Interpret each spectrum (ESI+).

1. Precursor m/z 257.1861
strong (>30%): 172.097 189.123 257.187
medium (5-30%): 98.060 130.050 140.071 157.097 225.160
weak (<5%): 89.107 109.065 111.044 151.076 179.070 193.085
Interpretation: Ion C13H25N2O3+, likely [M+H]+ of C13H24N2O3; structure open. Likely class: Carboxylic acids and derivatives. Estimated probability 0.94. Retention time: 179 s.
Fragment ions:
257.187 = C13H25N2O3+ (precursor)
225.160 = C12H21N2O2+ loss of CH4O
189.123 = C8H17N2O3+ loss of C5H8
172.097 = C8H14NO3+ loss of C5H11N
157.097 = C7H13N2O2+
140.071 = C7H10NO2+
130.050 = C5H8NO3+
98.060 = C5H8NO+

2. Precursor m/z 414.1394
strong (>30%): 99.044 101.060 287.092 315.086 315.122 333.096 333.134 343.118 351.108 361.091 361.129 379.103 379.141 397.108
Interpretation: Composition C18H24NO10+; not identified further. Estimated probability 0.96. Retention time: 180 s.
Fragment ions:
379.103 = C18H19O9+ loss of H2O + NH3
361.091 = C18H17O8+ loss of 2 H2O + NH3
351.108 = C17H19O8+ loss of CH5NO2
333.096 = C17H17O7+ loss of CH7NO3
315.086 = C17H15O6+ loss of CH9NO4
287.092 = C16H15O5+
101.060 = C5H9O2+
99.044 = C5H7O2+

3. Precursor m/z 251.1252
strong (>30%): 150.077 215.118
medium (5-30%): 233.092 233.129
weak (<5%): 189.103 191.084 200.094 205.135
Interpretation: No confident match or formula. Retention time: 181 s.

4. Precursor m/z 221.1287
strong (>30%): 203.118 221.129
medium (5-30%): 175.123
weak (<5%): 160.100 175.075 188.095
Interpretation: Ion C12H17N2O2+, likely [M+H]+ of C12H16N2O2; structure open. Estimated probability 0.80. Retention time: 182 s.
Fragment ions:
221.129 = C12H17N2O2+ (precursor)
203.118 = C12H15N2O+ loss of H2O
175.123 = C11H15N2+ loss of CH2O2

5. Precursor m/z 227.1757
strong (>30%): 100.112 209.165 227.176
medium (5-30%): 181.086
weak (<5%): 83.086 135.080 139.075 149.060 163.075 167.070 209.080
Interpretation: Composition C12H23N2O2+; not identified further. Estimated probability 1.00. Retention time: 183 s.
Fragment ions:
227.176 = C12H23N2O2+ (precursor)
209.165 = C12H21N2O+ loss of H2O
100.112 = C6H14N+
83.086 = C6H11+

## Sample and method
Source given for the study: environmental samples
Acquired on: Q Exactive
Material: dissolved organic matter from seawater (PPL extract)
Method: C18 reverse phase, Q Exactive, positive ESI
Extract: solid phase extraction (PPL), methanol
Title: Lab ETNP 2017 and 2018
